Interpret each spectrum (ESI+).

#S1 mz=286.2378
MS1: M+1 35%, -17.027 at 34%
TOP, >50%: 111.1174 [C8H15+]
HIGH, 20-50%: 69.0707 [C5H9+]
LOW, <5%: 55.0551, 71.0499, 199.1697, 209.1904
Result: The ion is C16H32NO3+. Observed at 7.2 min. Energy setting: 30.

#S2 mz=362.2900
TOP, >50%: 327.2531 [C19H35O4+]
HIGH, 20-50%: 81.0708 [C6H9+], 95.0863 [C7H11+], 109.1019 [C8H13+], 123.1173 [C9H15+], 207.2112, 217.1960 [C16H25+], 235.2050, 251.0474, 253.8656, 271.8768, 298.9360, 328.2582
MID, 5-20%: 69.0708 [C5H9+], 83.0869, 97.1017 [C7H13+], 111.1178 [C8H15+], 137.1329 [C10H17+], 151.1487 [C11H19+], 220.9056, 238.9156, 256.8886
Result: Ion C19H40NO5+, likely [M+NH4]+ of C19H36O5; structure open. Observed at 7.8 min. Energy setting: 30.

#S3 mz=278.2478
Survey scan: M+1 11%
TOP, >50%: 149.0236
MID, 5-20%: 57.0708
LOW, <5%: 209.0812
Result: Not annotated. Observed at 8.2 min. Energy setting: 30.

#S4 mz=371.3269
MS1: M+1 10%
TOP, >50%: 268.2635 [C17H34NO+]
MID, 5-20%: 248.9008, 266.9113, 269.2676
LOW, <5%: 63.9158, 91.0579, 101.0602, 109.1018 [C8H13+], 111.0444, 123.1175, 125.0963, 169.1228, 184.9689, 285.0099, 285.2330, 286.7944
Result: The ion is C21H43N2O3+. Observed at 8.3 min. Energy setting: 30.

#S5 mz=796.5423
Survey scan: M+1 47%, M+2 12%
TOP, >50%: 89.0605 [C4H9O2+], 133.0863 [C6H13O3+]
HIGH, 20-50%: 57.0707 [C4H9+], 87.0448 [C4H7O2+], 233.1901 [C16H25O+], 277.2163 [C18H29O2+]
MID, 5-20%: 121.0655 [C8H9O+], 131.0706 [C6H11O3+], 147.0807 [C10H11O+], 149.0964 [C10H13O+], 165.0917 [C10H13O2+], 177.1127 [C8H17O4+], 234.1934, 278.2199
LOW, <5%: 90.0639, 107.0710 [C4H11O3+], 163.1119, 175.0968, 191.1073 [C12H15O2+], 193.1227, 209.1180, 259.2067
Result: Ion C40H78NO14+, likely [M+NH4]+ of C40H74O14; structure open. Observed at 8.4 min. Energy setting: 30.
Ranked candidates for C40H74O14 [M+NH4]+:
  0.48 Triton X-100.13, CC(C)(C)CC(C)(C)c1ccc(OCCOCCOCCOCCOCCOCCOCCOCCOCCOCCOCCOCCOCCO)cc1
  0.15 CCCCCCCCc1ccc(OCCOCCOCCOCCOCCOCCOCCOCCOCCOCCOCCOCCOCCO)cc1
  0.37 none of these

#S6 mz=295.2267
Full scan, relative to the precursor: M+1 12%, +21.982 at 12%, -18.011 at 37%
TOP, >50%: 71.0861 [C5H11+], 99.0810 [C6H11O+], 179.1435 [C12H19O+]
HIGH, 20-50%: 67.0551 [C5H7+], 81.0707 [C6H9+], 93.0707 [C7H9+], 95.0861 [C7H11+], 107.0862 [C8H11+], 121.1017 [C9H13+], 123.0807 [C8H11O+], 133.1019 [C10H13+], 135.1172 [C10H15+], 277.2153
MID, 5-20%: 130.9794, 149.0240, 149.1328 [C11H17+], 151.1117 [C10H15O+], 155.1432 [C10H19O+], 180.1466, 216.9927, 217.2436, 235.1695 [C15H23O2+]
Result: The ion is C18H31O3+. Observed at 8.4 min. Energy setting: 30.

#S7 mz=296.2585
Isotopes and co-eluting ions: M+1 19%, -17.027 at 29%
TOP, >50%: 95.0862 [C7H11+], 107.0863 [C8H11+], 121.1019 [C9H13+], 135.1175 [C10H15+], 232.9280, 233.2268 [C17H29+]
HIGH, 20-50%: 69.0706 [C5H9+], 81.0704 [C6H9+], 83.0861 [C6H11+], 97.1018 [C7H13+], 109.1018 [C8H13+], 149.1327 [C11H17+], 167.1434 [C11H19O+], 214.9193, 222.9624, 243.2098, 250.9382, 261.2223 [C18H29O+], 279.2305
MID, 5-20%: 57.0708 [C4H9+], 67.0548 [C5H7+], 169.1231 [C10H17O2+]
Result: The ion is C18H34NO2+. Observed at 8.6 min. Energy setting: 30.

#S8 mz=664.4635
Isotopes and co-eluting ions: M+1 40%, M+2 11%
TOP, >50%: 89.0606 [C4H9O2+], 133.0863 [C6H13O3+]
HIGH, 20-50%: 57.0708 [C4H9+], 87.0449 [C4H7O2+], 233.1903 [C16H25O+], 277.2166 [C18H29O2+]
MID, 5-20%: 121.0653 [C8H9O+], 131.0708 [C6H11O3+], 147.0808 [C10H11O+], 165.0914 [C10H13O2+], 177.1128 [C8H17O4+], 209.1180 [C12H17O3+], 234.1931, 278.2200
LOW, <5%: 107.0712, 134.0899, 149.0965 [C10H13O+], 163.1123, 175.0974, 191.1066 [C12H15O2+], 259.2054, 321.2405
Result: Ion C34H66NO11+, likely [M+NH4]+ of C34H62O11; structure open. Observed at 8.6 min. Energy setting: 30.
Ranked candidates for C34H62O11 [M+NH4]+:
  0.48 Oxtoxynol-10, CC(C)(C)CC(C)(C)c1ccc(OCCOCCOCCOCCOCCOCCOCCOCCOCCOCCO)cc1
  0.10 CCCCCCCCc1ccc(OCCOCCOCCOCCOCCOCCOCCOCCOCCOCCO)cc1
  0.42 none of these

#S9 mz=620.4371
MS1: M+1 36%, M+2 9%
TOP, >50%: 89.0605 [C4H9O2+], 133.0863 [C6H13O3+]
HIGH, 20-50%: 57.0708 [C4H9+], 121.0653 [C8H9O+], 165.0916 [C10H13O2+], 233.1904 [C16H25O+], 277.2166 [C18H29O2+]
MID, 5-20%: 87.0449 [C4H7O2+], 147.0807 [C10H11O+], 149.0967 [C10H13O+], 177.1125 [C8H17O4+], 209.1176 [C12H17O3+], 234.1940, 278.2199
LOW, <5%: 90.0639, 107.0709, 131.0706 [C6H11O3+], 134.0897, 191.1072, 259.2048, 275.2369, 321.2430 [C20H33O3+]
Result: Ion C32H62NO10+, likely [M+NH4]+ of C32H58O10; structure open. Observed at 8.7 min. Energy setting: 30.
Ranked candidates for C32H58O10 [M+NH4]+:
  0.48 Igepal CA, CC(C)(C)CC(C)(C)c1ccc(OCCOCCOCCOCCOCCOCCOCCOCCOCCO)cc1
  0.10 CCCCCCCCc1ccc(OCCOCCOCCOCCOCCOCCOCCOCCOCCO)cc1
  0.42 none of these

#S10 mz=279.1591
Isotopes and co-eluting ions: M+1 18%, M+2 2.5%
TOP, >50%: 149.0236 [C8H5O3+]
MID, 5-20%: 57.0707 [C4H9+], 150.0270
LOW, <5%: 135.9457, 153.9563, 179.0000, 191.0703, 209.0811
Result: The ion is C16H23O4+. Class: Benzene and substituted derivatives. Possibly formed in the source. Observed at 8.8 min. Energy setting: 30.

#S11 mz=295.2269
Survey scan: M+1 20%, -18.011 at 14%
TOP, >50%: 71.0862 [C5H11+], 93.0705 [C7H9+], 99.0811 [C6H11O+], 107.0861 [C8H11+], 109.1016 [C8H13+], 121.1016 [C9H13+], 153.1281 [C10H17O+], 179.1434 [C12H19O+], 277.2169 [C18H29O2+]
HIGH, 20-50%: 67.0549 [C5H7+], 79.0553 [C6H7+], 90.9773, 91.0551 [C7H7+], 95.0856 [C7H11+], 113.9641, 119.0861 [C9H11+], 125.0964 [C8H13O+], 149.0235, 149.1327 [C11H17+], 151.1120 [C10H15O+], 161.1324 [C12H17+], 235.1700 [C15H23O2+]
Result: The ion is C18H31O3+. Observed at 8.8 min. Energy setting: 30.

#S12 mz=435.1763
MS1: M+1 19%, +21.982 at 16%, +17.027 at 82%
TOP, >50%: 75.0449 [C3H7O2+], 93.0554 [C3H9O3+], 132.0448 [C8H6NO+]
HIGH, 20-50%: 57.0343 [C3H5O+], 106.0657 [C7H8N+]
MID, 5-20%: 75.0411, 97.0651 [C6H9O+], 99.0446 [C5H7O2+], 101.0600 [C5H9O2+], 123.0808 [C8H11O+], 150.0554 [C8H8NO2+], 157.0294, 164.9802, 170.0877, 225.1036 [C14H13N2O+], 325.1188 [C18H17N2O4+], 326.1214, 351.0258
Result: The ion is C21H27N2O8+. This ion alone may not settle the call. Observed at 8.9 min. Energy setting: 30.

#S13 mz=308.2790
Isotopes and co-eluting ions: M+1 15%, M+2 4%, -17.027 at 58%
TOP, >50%: 89.0605, 151.0968 [C6H15O4+]
HIGH, 20-50%: 57.0707 [C4H9+], 71.0863 [C5H11+], 85.1019 [C6H13+], 133.0862
MID, 5-20%: 107.0711 [C4H11O3+], 111.1179 [C8H15+], 112.1206, 224.9277, 266.9383, 266.9741, 291.2531 [C16H35O4+]
LOW, <5%: 69.0705 [C5H9+], 72.0897, 73.0655, 86.1055, 90.0638, 113.1244, 149.1180, 265.9326, 292.2565
Result: Ion C16H38NO4+, likely [M+NH4]+ of C16H34O4; structure open. Observed at 8.9 min. Energy setting: 30.
Ranked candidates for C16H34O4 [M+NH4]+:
  0.49 2-[2-(2-decoxyethoxy)ethoxy]ethanol, CCCCCCCCCCOCCOCCOCCO
  0.14 2-[2-[2-(8-methylnonoxy)ethoxy]ethoxy]ethanol, CC(C)CCCCCCCOCCOCCOCCO
  0.06 2-[2-[2-(3-methylnonoxy)ethoxy]ethoxy]ethanol, CCCCCCC(C)CCOCCOCCOCCO
  0.04 2-[2-[2-(7-methylnonoxy)ethoxy]ethoxy]ethanol, CCC(C)CCCCCCOCCOCCOCCO
  0.27 none of these

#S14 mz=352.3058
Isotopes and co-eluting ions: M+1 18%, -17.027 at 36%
TOP, >50%: 89.0605
HIGH, 20-50%: 71.0864 [C5H11+], 85.1020 [C6H13+], 133.0865, 195.1230 [C8H19O5+]
MID, 5-20%: 57.0708 [C4H9+], 73.0654 [C4H9O+], 90.0636, 97.0659 [C6H9O+], 107.0710 [C4H11O3+], 151.0971 [C6H15O4+], 177.1127, 335.2797 [C18H39O5+]
LOW, <5%: 84.9772, 95.0864 [C7H11+], 99.0812, 101.0606 [C5H9O2+], 149.1176, 152.9144, 229.2173
Result: Ion C18H42NO5+, likely [M+NH4]+ of C18H38O5; structure open. Observed at 8.9 min. Energy setting: 30.
Ranked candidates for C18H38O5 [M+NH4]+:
  0.37 2-[2-[2-(2-decoxyethoxy)ethoxy]ethoxy]ethanol, CCCCCCCCCCOCCOCCOCCOCCO
  0.05 2-[2-[2-[2-(8-methylnonoxy)ethoxy]ethoxy]ethoxy]ethanol, CC(C)CCCCCCCOCCOCCOCCOCCO
  0.58 none of these

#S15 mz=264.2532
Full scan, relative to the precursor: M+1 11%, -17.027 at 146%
TOP, >50%: 89.0606, 107.0710 [C4H11O3+]
HIGH, 20-50%: 57.0708 [C4H9+], 71.0863 [C5H11+], 85.1021 [C6H13+]
MID, 5-20%: 97.0083, 247.2277 [C14H31O3+]
LOW, <5%: 84.9604, 90.0637, 99.1177, 108.0743, 141.1640, 163.0286, 167.1286, 222.9617
Result: Ion C14H34NO3+, likely [M+NH4]+ of C14H30O3; structure open. Observed at 9.1 min. Energy setting: 30.
Ranked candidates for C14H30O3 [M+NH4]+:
  0.28 2-(2-decoxyethoxy)ethanol, CCCCCCCCCCOCCOCCO
  0.08 2-[2-(8-methylnonoxy)ethoxy]ethanol, CC(C)CCCCCCCOCCOCCO
  0.06 2-[2-(7-methylnonoxy)ethoxy]ethanol, CCC(C)CCCCCCOCCOCCO
  0.04 2-[2-(3-methylnonoxy)ethoxy]ethanol, CCCCCCC(C)CCOCCOCCO
  0.54 none of these

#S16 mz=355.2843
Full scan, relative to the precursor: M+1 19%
TOP, >50%: 71.0863 [C5H11+], 83.0864 [C6H11+], 97.1018 [C7H13+], 99.0811 [C6H11O+]
HIGH, 20-50%: 69.0708 [C5H9+], 81.0707 [C6H9+], 95.0862 [C7H11+], 109.1020 [C8H13+], 111.1175 [C8H15+], 355.2853 [C21H39O4+ precursor]
MID, 5-20%: 55.0551 [C4H7+], 57.0343 [C3H5O+], 57.0707 [C4H9+], 67.0549 [C5H7+], 123.1171 [C9H15+], 137.1331 [C10H17+], 149.1329 [C11H17+], 151.1486 [C11H19+], 163.1483 [C12H19+], 235.2424 [C17H31+], 253.2535 [C17H33O+], 299.2580 [C18H35O3+]
Result: The ion is C21H39O4+. Observed at 9.5 min. Energy setting: 30.

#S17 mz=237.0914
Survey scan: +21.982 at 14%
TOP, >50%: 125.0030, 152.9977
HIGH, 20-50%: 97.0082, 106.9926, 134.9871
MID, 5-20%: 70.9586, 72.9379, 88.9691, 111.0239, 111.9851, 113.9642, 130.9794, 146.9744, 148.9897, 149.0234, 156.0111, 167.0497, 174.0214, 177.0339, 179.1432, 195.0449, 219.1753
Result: Unassigned. Observed at 9.8 min. Energy setting: 30.

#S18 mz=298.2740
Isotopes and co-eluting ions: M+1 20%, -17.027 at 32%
TOP, >50%: 69.0706 [C5H9+], 71.0863 [C5H11+], 81.0707 [C6H9+], 83.0862 [C6H11+], 95.0857 [C7H11+], 97.1019 [C7H13+], 109.1021 [C8H13+], 123.1175 [C9H15+], 155.1436 [C10H19O+]
HIGH, 20-50%: 57.0708 [C4H9+], 67.0552 [C5H7+], 93.0705 [C7H9+], 111.1174 [C8H15+], 133.1009 [C10H13+], 175.1498, 179.1818, 200.7926, 216.0321, 216.8426, 234.9235, 245.2265 [C18H29+]
Result: The ion is C18H36NO2+. Observed at 9.8 min. Energy setting: 30.

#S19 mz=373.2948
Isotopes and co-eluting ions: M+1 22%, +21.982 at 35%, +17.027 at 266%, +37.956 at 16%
TOP, >50%: 71.0864 [C5H11+], 81.0708 [C6H9+], 141.1277 [C9H17O+]
HIGH, 20-50%: 57.0707 [C4H9+], 69.0707 [C5H9+], 83.0863 [C6H11+], 95.0863 [C7H11+], 97.1018 [C7H13+], 107.0861 [C8H11+], 109.1018 [C8H13+], 111.1174 [C8H15+], 123.1175 [C9H15+], 245.2265 [C18H29+], 253.2537 [C17H33O+], 355.2855 [C21H39O4+]
MID, 5-20%: 67.0549 [C5H7+], 121.1016 [C9H13+], 133.1020 [C10H13+], 147.1172 [C11H15+], 263.2369 [C18H31O+], 299.2577, 308.9006
Result: Ion C21H41O5+, likely [M+H]+ of C21H40O5; structure open. Observed at 10.3 min. Energy setting: 30.

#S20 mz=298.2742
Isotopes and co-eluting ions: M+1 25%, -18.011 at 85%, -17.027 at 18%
TOP, >50%: 69.0708 [C5H9+], 81.0706 [C6H9+], 83.0863 [C6H11+], 95.0862 [C7H11+], 97.1019 [C7H13+], 109.1019 [C8H13+], 245.2273 [C18H29+]
HIGH, 20-50%: 55.0553 [C4H7+], 57.0707 [C4H9+], 67.0549 [C5H7+], 71.0863 [C5H11+], 97.0652 [C6H9O+], 111.0809 [C7H11O+], 111.1176 [C8H15+], 119.0859 [C9H11+], 121.1016 [C9H13+], 123.1173 [C9H15+], 133.1017 [C10H13+], 137.0965 [C9H13O+], 155.1436 [C10H19O+], 161.1332 [C12H17+], 263.2378 [C18H31O+]
Result: The ion is C18H36NO2+. Observed at 10.3 min. Energy setting: 30.

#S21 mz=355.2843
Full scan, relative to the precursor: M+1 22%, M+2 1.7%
TOP, >50%: 57.0707 [C4H9+], 71.0864 [C5H11+], 81.0707 [C6H9+], 83.0863 [C6H11+], 109.1018 [C8H13+], 141.1274 [C9H17O+]
HIGH, 20-50%: 67.0549 [C5H7+], 69.0706 [C5H9+], 95.0861 [C7H11+], 97.1018 [C7H13+], 111.1175 [C8H15+], 123.1173 [C9H15+], 249.1851, 355.2831 [C21H39O4+ precursor]
MID, 5-20%: 107.0861 [C8H11+], 133.1015 [C10H13+], 137.1328 [C10H17+], 235.2414, 245.2261 [C18H29+], 253.2535 [C17H33O+], 263.2372 [C18H31O+], 299.2584 [C18H35O3+]
Result: The ion is C21H39O4+. Observed at 10.4 min. Energy setting: 30.

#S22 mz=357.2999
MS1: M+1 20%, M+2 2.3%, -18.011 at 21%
TOP, >50%: 69.0708 [C5H9+], 81.0707 [C6H9+], 83.0864 [C6H11+], 95.0864 [C7H11+], 97.1020 [C7H13+], 109.1020 [C8H13+], 121.1017 [C9H13+], 135.1172 [C10H15+], 247.2426 [C18H31+], 265.2531 [C18H33O+], 339.2894 [C21H39O3+]
HIGH, 20-50%: 57.0709 [C4H9+], 67.0551 [C5H7+], 71.0862 [C5H11+], 89.0605, 97.0657 [C6H9O+], 107.0863 [C8H11+], 111.0812 [C7H11O+], 111.1175 [C8H15+], 123.1172 [C9H15+], 149.1332 [C11H17+], 163.1488 [C12H19+]
Result: Lipid MG 18:1 (C21H40O4, [M+H]+), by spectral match. The chain is known only by its carbons and double bonds. Observed at 10.5 min. Energy setting: 30.

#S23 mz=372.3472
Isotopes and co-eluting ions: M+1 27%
TOP, >50%: 69.0708 [C5H9+], 81.0705 [C6H9+], 83.0863 [C6H11+], 95.0864 [C7H11+], 97.1020 [C7H13+], 109.1019 [C8H13+], 111.1177 [C8H15+], 248.9014
HIGH, 20-50%: 57.0707 [C4H9+], 67.0550 [C5H7+], 71.0863 [C5H11+], 121.1014 [C9H13+], 123.1172 [C9H15+], 135.1169 [C10H15+], 137.1326 [C10H17+], 155.1435 [C10H19O+], 161.1333 [C12H17+], 266.9113, 301.2894 [C22H37+], 319.2986
MID, 5-20%: 147.1178 [C11H15+], 151.1121 [C10H15O+]
Result: The ion is C22H46NO3+. Observed at 11.0 min. Energy setting: 30.

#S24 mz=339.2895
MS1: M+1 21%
TOP, >50%: 57.0707 [C4H9+], 67.0551 [C5H7+], 69.0705 [C5H9+], 95.0861 [C7H11+], 97.1016 [C7H13+], 109.1019 [C8H13+], 111.1184, 135.1180 [C10H15+], 339.2890 [C21H39O3+ precursor]
HIGH, 20-50%: 81.0706 [C6H9+], 83.0859 [C6H11+], 121.1016 [C9H13+], 138.0659, 149.1318, 214.1205
Result: The ion is C21H39O3+. Possibly formed in the source. Observed at 11.0 min. Energy setting: 30.

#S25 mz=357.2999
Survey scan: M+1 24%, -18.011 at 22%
TOP, >50%: 69.0707 [C5H9+], 81.0707 [C6H9+], 83.0863 [C6H11+], 95.0863 [C7H11+], 97.1018 [C7H13+], 109.1019 [C8H13+], 121.1017 [C9H13+], 135.1172 [C10H15+], 149.1328 [C11H17+], 247.2423 [C18H31+], 265.2527 [C18H33O+], 339.2899 [C21H39O3+]
HIGH, 20-50%: 57.0707 [C4H9+], 67.0552 [C5H7+], 71.0864 [C5H11+], 93.0706 [C7H9+], 97.0656 [C6H9O+], 107.0862 [C8H11+], 111.1174 [C8H15+], 123.1174 [C9H15+], 163.1485 [C12H19+], 266.2568
Result: [M+H]+ of MG 18:1, C21H40O4. Observed at 11.1 min. Energy setting: 30.

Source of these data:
Species named by the depositors: Reticulitermes speratus
Acquired on: Q Exactive
This injection: isolate: KF_MT552; organism: Reticulitermes speratus; tissue: King food
